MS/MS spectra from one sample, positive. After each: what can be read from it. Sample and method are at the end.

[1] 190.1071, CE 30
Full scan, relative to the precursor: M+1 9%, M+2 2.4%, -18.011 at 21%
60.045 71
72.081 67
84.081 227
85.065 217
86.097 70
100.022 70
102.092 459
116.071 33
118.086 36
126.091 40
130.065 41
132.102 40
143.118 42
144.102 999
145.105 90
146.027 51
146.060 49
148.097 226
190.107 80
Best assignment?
Composition C8H16NO4+; not identified further. Likely class: Carboxylic acids and derivatives. Estimated probability 1.00. Retention time: 4.1 min.
Fragment ions: 60.045 C2H6NO+; 72.081 C4H10N+; 84.081 C5H10N+; 85.065 C5H9O+; 86.097 C5H12N+; 102.092 C5H12NO+ loss of C3H4O3; 144.102 C7H14NO2+ loss of CH2O2; 148.097 C6H14NO3+ loss of C2H2O; 190.107 precursor

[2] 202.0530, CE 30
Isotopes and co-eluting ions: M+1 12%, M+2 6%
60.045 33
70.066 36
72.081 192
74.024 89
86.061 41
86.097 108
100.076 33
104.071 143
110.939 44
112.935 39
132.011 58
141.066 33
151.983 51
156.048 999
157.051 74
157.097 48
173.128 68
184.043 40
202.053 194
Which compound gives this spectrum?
Ion formula probably C8H12NO3S+. Estimated probability 0.78. Retention time: 4.1 min.
Fragment ions: 72.081 C4H10N+; 74.024 C2H4NO2+; 86.061 C4H8NO+; 86.097 C5H12N+; 104.071 C4H10NO2+ loss of C4H2OS; 132.011 C4H6NO2S+ loss of C4H6O; 156.048 C7H10NOS+ loss of CH2O2; 184.043 C8H10NO2S+ loss of H2O; 202.053 precursor

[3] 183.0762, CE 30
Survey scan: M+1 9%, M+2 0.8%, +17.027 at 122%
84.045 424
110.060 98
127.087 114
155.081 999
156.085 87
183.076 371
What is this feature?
Composition C8H11N2O3+; not identified further. Estimated probability 0.99. Retention time: 4.3 min.
Fragment ions: 84.045 C4H6NO+ loss of C4H5NO2; 110.060 C6H8NO+ loss of C2H3NO2; 127.087 C6H11N2O+ loss of C2O2; 155.081 C7H11N2O2+ loss of CO; 183.076 precursor

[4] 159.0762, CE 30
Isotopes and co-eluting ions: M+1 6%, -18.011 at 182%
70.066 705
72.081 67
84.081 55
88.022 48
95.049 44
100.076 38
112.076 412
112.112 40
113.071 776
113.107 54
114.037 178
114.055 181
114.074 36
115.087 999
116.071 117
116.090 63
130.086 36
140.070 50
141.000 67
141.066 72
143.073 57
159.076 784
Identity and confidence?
Composition C6H11N2O3+; not identified further. Estimated probability 1.00. Retention time: 4.4 min.
Fragment ions: 70.066 C4H8N+ loss of C2H3NO3; 72.081 C4H10N+ loss of C2HNO3; 84.081 C5H10N+ loss of CHNO3; 113.071 C5H9N2O+ loss of CH2O2; 114.055 C5H8NO2+ loss of CH3NO; 115.087 C5H11N2O+ loss of CO2; 116.071 C5H10NO2+ loss of HNCO; 141.066 C6H9N2O2+ loss of H2O; 159.076 precursor

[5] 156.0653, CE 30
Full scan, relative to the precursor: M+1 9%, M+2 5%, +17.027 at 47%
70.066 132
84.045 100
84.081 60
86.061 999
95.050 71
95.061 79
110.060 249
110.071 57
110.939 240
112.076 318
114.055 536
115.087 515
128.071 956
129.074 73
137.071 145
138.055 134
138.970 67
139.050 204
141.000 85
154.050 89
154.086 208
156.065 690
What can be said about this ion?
Composition C7H10NO3+; not identified further. Estimated probability 1.00. Retention time: 4.4 min.
Fragment ions: 70.066 C4H8N+ loss of C3H2O3; 84.045 C4H6NO+ loss of C3H4O2; 84.081 C5H10N+ loss of C2O3; 86.061 C4H8NO+ loss of C3H2O2; 95.050 C6H7O+ loss of CH3NO2; 110.060 C6H8NO+ loss of CH2O2; 112.076 C6H10NO+ loss of CO2; 114.055 C5H8NO2+ loss of C2H2O; 128.071 C6H10NO2+ loss of CO; 138.055 C7H8NO2+ loss of H2O; 156.065 precursor

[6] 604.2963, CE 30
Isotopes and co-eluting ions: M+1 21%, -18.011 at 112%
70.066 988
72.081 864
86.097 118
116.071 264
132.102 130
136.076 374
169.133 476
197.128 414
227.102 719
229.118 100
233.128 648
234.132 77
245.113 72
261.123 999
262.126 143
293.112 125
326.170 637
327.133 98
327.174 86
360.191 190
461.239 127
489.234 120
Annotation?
Ion C29H42N5O9+, likely [M+H]+ of C29H41N5O9; structure open. Likely class: Polypeptides. Estimated probability 0.98. Retention time: 4.3 min.
Fragment ions: 70.066 C4H8N+; 72.081 C4H10N+; 86.097 C5H12N+; 116.071 C5H10NO2+; 132.102 C6H14NO2+; 136.076 C8H10NO+; 169.133 C9H17N2O+; 197.128 C10H17N2O2+; 227.102 C10H15N2O4+; 229.118 C10H17N2O4+; 233.128 C13H17N2O2+; 245.113 C10H17N2O5+; 261.123 C14H17N2O3+; 326.170 C15H24N3O5+; 327.133 C18H19N2O4+; 360.191 C19H26N3O4+; 461.239 C23H33N4O6+; 489.234 C24H33N4O7+
Structure candidates for C29H41N5O9 [M+H]+, most likely first: beta-casochemotide-1, CC(C)C(NC(=O)C1CCCN1C(=O)C(N)Cc1ccc(O)cc1)C(=O)NC(CCC(=O)O)C(=O)N1CCCC1C(=O)O 0.56; something else 0.44

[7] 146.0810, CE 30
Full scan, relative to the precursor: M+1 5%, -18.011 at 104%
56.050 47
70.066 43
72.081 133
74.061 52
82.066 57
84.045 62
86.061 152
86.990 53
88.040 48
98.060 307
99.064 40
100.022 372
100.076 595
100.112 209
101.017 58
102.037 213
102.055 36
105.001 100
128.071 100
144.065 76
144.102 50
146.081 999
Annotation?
Ion C6H12NO3+, likely [M+H]+ of C6H11NO3; structure open. Estimated probability 0.93. Retention time: 4.2 min.
Fragment ions: 56.050 C3H6N+ loss of C3H6O3; 70.066 C4H8N+ loss of C2H4O3; 72.081 C4H10N+ loss of C2H2O3; 74.061 C3H8NO+ loss of C3H4O2; 82.066 C5H8N+ loss of CH2O2 + H2O; 84.045 C4H6NO+ loss of C2H6O2; 86.061 C4H8NO+ loss of C2H4O2; 88.040 C3H6NO2+ loss of C3H6O; 98.060 C5H8NO+ loss of CH4O2; 100.076 C5H10NO+ loss of CH2O2; 102.055 C4H8NO2+ loss of C2H4O; 128.071 C6H10NO2+ loss of H2O; 146.081 precursor

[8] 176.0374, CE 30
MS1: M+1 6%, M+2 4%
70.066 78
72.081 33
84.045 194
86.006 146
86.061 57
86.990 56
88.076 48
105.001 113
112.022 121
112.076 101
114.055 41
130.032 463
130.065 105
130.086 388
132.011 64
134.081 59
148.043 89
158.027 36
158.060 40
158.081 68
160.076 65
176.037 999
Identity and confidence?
Composition C6H10NO3S+; not identified further. Likely class: Carboxylic acids and derivatives. Estimated probability 0.99. Retention time: 4.4 min.
Fragment ions: 70.066 C4H8N+; 72.081 C4H10N+; 84.045 C4H6NO+ loss of C2H4O2S; 86.006 C3H4NS+ loss of C3H6O3; 86.061 C4H8NO+ loss of C2H2O2S; 86.990 C3H3OS+ loss of C3H7NO2; 88.076 C4H10NO+ loss of C2O2S; 105.001 C3H5O2S+ loss of C3H5NO; 112.022 C5H6NS+ loss of CH2O2 + H2O; 112.076 C6H10NO+ loss of O2S; 114.055 C5H8NO2+ loss of CH2OS; 130.032 C5H8NOS+ loss of CH2O2; 132.011 C4H6NO2S+ loss of C2H4O; 148.043 C5H10NO2S+ loss of CO; 158.027 C6H8NO2S+ loss of H2O; 176.037 precursor

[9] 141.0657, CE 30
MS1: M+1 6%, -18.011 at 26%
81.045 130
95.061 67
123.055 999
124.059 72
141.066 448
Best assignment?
Composition C6H9N2O2+; not identified further. Likely class: Azoles. Estimated probability 1.00. Retention time: 4.2 min.
Fragment ions: 81.045 C4H5N2+ loss of C2H4O2; 95.061 C5H7N2+ loss of CH2O2; 123.055 C6H7N2O+ loss of H2O; 141.066 precursor

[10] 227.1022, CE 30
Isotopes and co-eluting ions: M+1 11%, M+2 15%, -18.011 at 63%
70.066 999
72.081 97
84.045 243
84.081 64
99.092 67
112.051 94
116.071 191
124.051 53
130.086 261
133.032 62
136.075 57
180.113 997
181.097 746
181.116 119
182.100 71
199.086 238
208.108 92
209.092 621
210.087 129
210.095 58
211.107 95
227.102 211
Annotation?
Ion C10H15N2O4+, likely [M+H]+ of C10H14N2O4; structure open. Likely class: Carboxylic acids and derivatives. Estimated probability 0.97. Retention time: 4.1 min.
Fragment ions: 70.066 C4H8N+; 72.081 C4H10N+; 84.045 C4H6NO+; 84.081 C5H10N+; 99.092 C5H11N2+; 116.071 C5H10NO2+; 130.086 C6H12NO2+ loss of C4H3NO2; 136.075 C8H10NO+ loss of C2H5NO3; 181.097 C9H13N2O2+ loss of CH2O2; 209.092 C10H13N2O3+ loss of H2O; 227.102 precursor

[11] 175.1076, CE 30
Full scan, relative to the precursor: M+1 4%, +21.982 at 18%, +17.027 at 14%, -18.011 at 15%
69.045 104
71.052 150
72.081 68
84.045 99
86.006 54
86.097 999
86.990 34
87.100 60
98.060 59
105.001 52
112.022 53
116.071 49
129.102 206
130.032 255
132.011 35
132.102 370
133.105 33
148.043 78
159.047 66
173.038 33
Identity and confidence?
Ion C7H15N2O3+, likely [M+H]+ of C7H14N2O3; structure open. Likely class: Carboxylic acids and derivatives. Estimated probability 0.97. Retention time: 4.0 min.
Fragment ions: 69.045 C3H5N2+; 72.081 C4H10N+; 84.045 C4H6NO+ loss of C3H9NO2; 86.097 C5H12N+ loss of C2H3NO3; 98.060 C5H8NO+ loss of C2H7NO2; 116.071 C5H10NO2+ loss of C2H5NO; 129.102 C6H13N2O+ loss of CH2O2; 132.102 C6H14NO2+ loss of HNCO

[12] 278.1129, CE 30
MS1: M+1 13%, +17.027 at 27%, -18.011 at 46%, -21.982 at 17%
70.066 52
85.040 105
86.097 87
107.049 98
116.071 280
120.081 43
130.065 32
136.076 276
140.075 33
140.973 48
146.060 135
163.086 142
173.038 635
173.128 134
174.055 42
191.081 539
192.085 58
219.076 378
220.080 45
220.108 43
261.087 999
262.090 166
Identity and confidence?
Ion C13H16N3O4+, likely [M+H]+ of C13H15N3O4; structure open. Likely class: Carboxylic acids and derivatives. Estimated probability 0.95. Retention time: 4.1 min.
Fragment ions: 70.066 C4H8N+; 85.040 C3H5N2O+; 86.097 C5H12N+; 107.049 C7H7O+; 116.071 C5H10NO2+; 120.081 C8H10N+; 136.076 C8H10NO+; 146.060 C9H8NO+; 163.086 C9H11N2O+; 174.055 C10H8NO2+; 191.081 C10H11N2O2+ loss of C3H5NO2; 219.076 C11H11N2O3+ loss of C2H5NO; 220.108 C11H14N3O2+ loss of C2H2O2; 261.087 C13H13N2O4+ loss of NH3
Structure candidates for C13H15N3O4 [M+H]+, most likely first: NC(=O)CC1NC(=O)C(Cc2ccc(O)cc2)NC1=O (in silico) 0.16; something else 0.84

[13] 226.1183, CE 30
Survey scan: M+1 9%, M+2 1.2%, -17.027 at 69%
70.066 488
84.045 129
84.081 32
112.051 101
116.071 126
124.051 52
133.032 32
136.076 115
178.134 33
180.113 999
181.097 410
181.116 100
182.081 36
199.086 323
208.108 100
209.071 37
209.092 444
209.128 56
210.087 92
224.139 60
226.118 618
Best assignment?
Ion C10H16N3O3+, likely [M+H]+ of C10H15N3O3; structure open. Likely class: Carboxylic acids and derivatives. Estimated probability 0.86. Retention time: 4.1 min.
Fragment ions: 70.066 C4H8N+; 84.045 C4H6NO+; 112.051 C4H6N3O+; 116.071 C5H10NO2+; 124.051 C5H6N3O+; 136.076 C8H10NO+ loss of C2H6N2O2; 180.113 C9H14N3O+ loss of CH2O2; 181.097 C9H13N2O2+ loss of CH3NO; 208.108 C10H14N3O2+ loss of H2O; 209.092 C10H13N2O3+ loss of NH3; 210.087 C9H12N3O3+ loss of CH4; 226.118 precursor

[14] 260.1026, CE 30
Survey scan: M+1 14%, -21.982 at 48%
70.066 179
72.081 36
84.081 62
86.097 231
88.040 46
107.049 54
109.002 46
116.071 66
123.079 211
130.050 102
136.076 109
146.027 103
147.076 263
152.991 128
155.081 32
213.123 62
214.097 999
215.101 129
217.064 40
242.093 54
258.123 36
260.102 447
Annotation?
Ion C13H14N3O3+, likely [M+H]+ of C13H13N3O3; structure open. Estimated probability 0.79. Retention time: 4.0 min.
Fragment ions: 70.066 C4H8N+; 84.081 C5H10N+; 88.040 C3H6NO2+; 107.049 C7H7O+; 116.071 C5H10NO2+; 123.079 C6H9N3+•; 130.050 C5H8NO3+; 136.076 C8H10NO+; 214.097 C12H12N3O+ loss of CH2O2; 242.093 C13H12N3O2+ loss of H2O; 260.102 precursor

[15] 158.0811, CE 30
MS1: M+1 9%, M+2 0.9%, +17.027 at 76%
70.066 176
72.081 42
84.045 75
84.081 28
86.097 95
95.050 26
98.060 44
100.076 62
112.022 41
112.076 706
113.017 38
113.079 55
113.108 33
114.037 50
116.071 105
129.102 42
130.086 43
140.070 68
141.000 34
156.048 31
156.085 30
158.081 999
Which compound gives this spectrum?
Ion C7H12NO3+, likely [M+H]+ of C7H11NO3; structure open. Estimated probability 0.95. Retention time: 4.0 min.
Fragment ions: 70.066 C4H8N+ loss of C3H4O3; 72.081 C4H10N+ loss of C3H2O3; 84.045 C4H6NO+ loss of C3H6O2; 84.081 C5H10N+ loss of C2H2O3; 86.097 C5H12N+ loss of C2O3; 98.060 C5H8NO+ loss of C2H4O2; 100.076 C5H10NO+ loss of C2H2O2; 112.076 C6H10NO+ loss of CH2O2; 116.071 C5H10NO2+ loss of C2H2O; 130.086 C6H12NO2+ loss of CO; 140.070 C7H10NO2+ loss of H2O; 158.081 precursor

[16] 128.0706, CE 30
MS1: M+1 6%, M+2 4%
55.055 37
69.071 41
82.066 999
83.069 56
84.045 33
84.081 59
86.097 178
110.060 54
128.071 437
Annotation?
Composition C6H10NO2+; not identified further. Estimated probability 1.00. Retention time: 4.1 min.
Fragment ions: 69.071 C5H9+ loss of CHNO2; 82.066 C5H8N+ loss of CH2O2; 84.081 C5H10N+ loss of CO2; 110.060 C6H8NO+ loss of H2O; 128.071 precursor

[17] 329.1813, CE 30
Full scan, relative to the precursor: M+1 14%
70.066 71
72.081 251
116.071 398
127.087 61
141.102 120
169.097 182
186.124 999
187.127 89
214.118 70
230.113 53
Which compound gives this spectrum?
Ion C14H25N4O5+, likely [M+H]+ of C14H24N4O5; structure open. Likely class: Carboxylic acids and derivatives. Estimated probability 0.97. Retention time: 4.2 min.
Fragment ions: 70.066 C4H8N+; 72.081 C4H10N+; 116.071 C5H10NO2+; 127.087 C6H11N2O+; 141.102 C7H13N2O+; 169.097 C8H13N2O2+; 186.124 C8H16N3O2+; 214.118 C9H16N3O3+; 230.113 C9H16N3O4+ loss of C5H9NO
Structure candidates for C14H24N4O5 [M+H]+, most likely first: Asn-Val-Pro, CC(C)C(NC(=O)C(N)CC(N)=O)C(=O)N1CCCC1C(=O)O 0.56; something else 0.44

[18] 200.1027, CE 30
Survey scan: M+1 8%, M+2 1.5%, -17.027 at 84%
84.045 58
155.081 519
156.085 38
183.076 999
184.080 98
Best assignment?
Composition C8H14N3O3+; not identified further. Likely class: Carboxylic acids and derivatives. Estimated probability 0.99. Retention time: 4.3 min.
Fragment ions: 84.045 C4H6NO+; 155.081 C7H11N2O2+ loss of CH3NO; 183.076 C8H11N2O3+ loss of NH3
Structure candidates for C8H13N3O3 [M+H]+, most likely first: 3-[(2S,5S)-5-methyl-3,6-dioxopiperazin-2-yl]propanamide, CC1NC(=O)C(CCC(N)=O)NC1=O 0.27; something else 0.73

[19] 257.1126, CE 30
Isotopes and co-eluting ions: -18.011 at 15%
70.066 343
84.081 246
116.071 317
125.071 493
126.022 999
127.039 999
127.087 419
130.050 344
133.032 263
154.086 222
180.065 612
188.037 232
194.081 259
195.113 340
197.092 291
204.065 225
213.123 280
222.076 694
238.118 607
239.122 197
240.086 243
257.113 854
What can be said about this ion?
Ion formula probably C11H17N2O5+. Estimated probability 0.69. Retention time: 4.2 min.
Fragment ions: 70.066 C4H8N+; 84.081 C5H10N+; 116.071 C5H10NO2+; 125.071 C6H9N2O+; 127.039 C6H7O3+; 127.087 C6H11N2O+; 130.050 C5H8NO3+; 154.086 C8H12NO2+; 180.065 C9H10NO3+ loss of C2H7NO2; 194.081 C10H12NO3+ loss of CH5NO2; 195.113 C10H15N2O2+ loss of CH2O3; 197.092 C9H13N2O3+ loss of C2H4O2; 204.065 C11H10NO3+ loss of 2 H2O + NH3; 213.123 C10H17N2O3+ loss of CO2; 222.076 C11H12NO4+ loss of H2O + NH3; 240.086 C11H14NO5+ loss of NH3; 257.113 precursor
Structure candidates, most likely first: 1-(beta-Ribofuranosyl)-1,4-dihydronicotinamide, NC(=O)C1=CN(C2OC(CO)C(O)C2O)C=CC1 as [M+H]+ 0.15; monocillinol B, C=C1OC2C=C(C(=O)OC)CC(O)C2NC1=O as [M+NH4]+ 0.04; something else 0.81

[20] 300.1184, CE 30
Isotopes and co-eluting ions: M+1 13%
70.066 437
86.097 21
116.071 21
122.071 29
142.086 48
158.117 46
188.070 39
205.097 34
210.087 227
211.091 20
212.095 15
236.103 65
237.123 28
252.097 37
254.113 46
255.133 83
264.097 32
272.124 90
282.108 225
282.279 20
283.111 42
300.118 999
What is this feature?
C12H18N3O6+ fits the precursor and fragments; [M+H]+ of C12H17N3O6. Structure not assigned. Retention time: 4.4 min.
Fragment ions: 70.066 C4H8N+; 86.097 C5H12N+; 116.071 C5H10NO2+; 122.071 C6H8N3+; 142.086 C7H12NO2+; 158.117 C8H16NO2+; 188.070 C11H10NO2+; 205.097 C11H13N2O2+ loss of CH5NO4; 210.087 C9H12N3O3+ loss of C3H6O3; 236.103 C11H14N3O3+ loss of CH2O2 + H2O; 252.097 C11H14N3O4+ loss of CH4O2; 254.113 C11H16N3O4+ loss of CH2O2; 264.097 C12H14N3O4+ loss of 2 H2O; 272.124 C11H18N3O5+ loss of CO; 282.108 C12H16N3O5+ loss of H2O; 300.118 precursor

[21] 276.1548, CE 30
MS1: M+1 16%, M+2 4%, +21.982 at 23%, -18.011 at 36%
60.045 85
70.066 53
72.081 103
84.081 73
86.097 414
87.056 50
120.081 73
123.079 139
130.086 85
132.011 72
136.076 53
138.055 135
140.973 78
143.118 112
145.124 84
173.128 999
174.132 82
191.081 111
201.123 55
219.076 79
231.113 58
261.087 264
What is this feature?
Ion C11H22N3O5+, likely [M+H]+ of C11H21N3O5; structure open. Estimated probability 0.91. Retention time: 4.1 min.
Fragment ions: 60.045 C2H6NO+; 70.066 C4H8N+; 72.081 C4H10N+; 84.081 C5H10N+; 86.097 C5H12N+; 87.056 C3H7N2O+; 120.081 C8H10N+; 123.079 C6H9N3+•; 130.086 C6H12NO2+; 136.076 C8H10NO+; 138.055 C7H8NO2+; 143.118 C7H15N2O+; 173.128 C8H17N2O2+; 191.081 C10H11N2O2+ loss of CH11NO3; 201.123 C9H17N2O3+ loss of C2H5NO2

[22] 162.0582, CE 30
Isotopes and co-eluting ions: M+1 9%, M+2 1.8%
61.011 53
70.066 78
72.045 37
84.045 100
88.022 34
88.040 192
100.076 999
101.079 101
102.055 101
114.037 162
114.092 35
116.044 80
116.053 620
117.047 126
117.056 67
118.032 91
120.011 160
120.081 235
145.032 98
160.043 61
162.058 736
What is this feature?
Ion C6H12NO2S+, likely [M+H]+ of C6H11NO2S; structure open. Likely class: Carboxylic acids and derivatives. Estimated probability 0.92. Retention time: 4.0 min.
Fragment ions: 61.011 C2H5S+; 70.066 C4H8N+ loss of C2H4O2S; 84.045 C4H6NO+ loss of C2H6OS; 88.040 C3H6NO2+ loss of C3H6S; 100.076 C5H10NO+ loss of CH2OS; 102.055 C4H8NO2+ loss of C2H4S; 114.037 C5H8NS+ loss of CH4O2; 116.053 C5H10NS+ loss of CH2O2; 118.032 C4H8NOS+ loss of C2H4O; 120.011 C3H6NO2S+ loss of C3H6; 145.032 C6H9O2S+ loss of NH3; 162.058 precursor

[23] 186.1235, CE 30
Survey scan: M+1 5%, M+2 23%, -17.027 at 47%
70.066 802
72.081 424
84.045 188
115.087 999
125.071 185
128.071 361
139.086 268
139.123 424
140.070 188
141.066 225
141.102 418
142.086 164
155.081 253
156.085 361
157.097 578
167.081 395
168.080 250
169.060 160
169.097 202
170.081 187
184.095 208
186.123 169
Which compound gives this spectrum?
Composition C8H16N3O2+; not identified further. Likely class: Carboxylic acids and derivatives. Estimated probability 0.96. Retention time: 4.3 min.
Fragment ions: 70.066 C4H8N+; 72.081 C4H10N+; 84.045 C4H6NO+; 115.087 C5H11N2O+ loss of C3H5NO; 125.071 C6H9N2O+ loss of C2H7NO; 128.071 C6H10NO2+ loss of C2H6N2; 139.086 C7H11N2O+ loss of CH5NO; 140.070 C7H10NO2+ loss of CH6N2; 141.066 C6H9N2O2+ loss of C2H7N; 141.102 C7H13N2O+ loss of CH3NO; 142.086 C7H12NO2+ loss of CH4N2; 155.081 C7H11N2O2+ loss of CH5N; 157.097 C7H13N2O2+ loss of CH3N; 169.097 C8H13N2O2+ loss of NH3; 186.123 precursor

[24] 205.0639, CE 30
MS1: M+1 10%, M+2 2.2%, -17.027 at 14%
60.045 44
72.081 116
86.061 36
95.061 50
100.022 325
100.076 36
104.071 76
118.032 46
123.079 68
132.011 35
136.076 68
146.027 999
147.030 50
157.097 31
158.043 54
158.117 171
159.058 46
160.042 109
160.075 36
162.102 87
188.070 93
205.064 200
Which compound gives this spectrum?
Ion C7H13N2O3S+, likely [M+H]+ of C7H12N2O3S; structure open. Likely class: Carboxylic acids and derivatives. Estimated probability 0.85. Retention time: 4.1 min.
Fragment ions: 60.045 C2H6NO+; 72.081 C4H10N+; 95.061 C5H7N2+; 100.022 C4H6NS+; 104.071 C4H10NO2+; 118.032 C4H8NOS+ loss of C3H5NO2; 146.027 C5H8NO2S+ loss of C2H5NO; 159.058 C6H11N2OS+ loss of CH2O2; 160.042 C6H10NO2S+ loss of CH3NO; 205.064 precursor
Structure candidates for C7H12N2O3S [M+H]+, most likely first: 2-(2-amino-2-oxoethyl)-1,3-thiazinane-4-carboxylic acid, NC(=O)CC1NC(C(=O)O)CCS1 0.10; something else 0.90

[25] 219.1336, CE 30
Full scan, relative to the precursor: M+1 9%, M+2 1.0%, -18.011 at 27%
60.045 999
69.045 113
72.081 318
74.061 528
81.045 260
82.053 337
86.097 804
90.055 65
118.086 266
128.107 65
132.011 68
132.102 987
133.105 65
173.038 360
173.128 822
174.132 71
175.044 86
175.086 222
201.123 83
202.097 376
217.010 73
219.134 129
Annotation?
Ion C9H19N2O4+, likely [M+H]+ of C9H18N2O4; structure open. Likely class: Carboxylic acids and derivatives. Estimated probability 0.94. Retention time: 4.0 min.
Fragment ions: 60.045 C2H6NO+; 69.045 C3H5N2+; 72.081 C4H10N+; 74.061 C3H8NO+; 81.045 C4H5N2+; 86.097 C5H12N+; 90.055 C3H8NO2+; 118.086 C5H12NO2+; 128.107 C7H14NO+ loss of C2H5NO3; 132.102 C6H14NO2+ loss of C3H5NO2; 173.128 C8H17N2O2+ loss of CH2O2; 201.123 C9H17N2O3+ loss of H2O; 219.134 precursor

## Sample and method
Organism: Mus musculus gut microbiota
Mass spectrometer: Thermo Q Exactive Orbitrap
Time: 24 h
Material: culture medium of fecal microbiota
Method: HILIC positive mode
Treatment: 13C-cellulose
Dose: 4 g/L
Run details: matrix: Media
Title: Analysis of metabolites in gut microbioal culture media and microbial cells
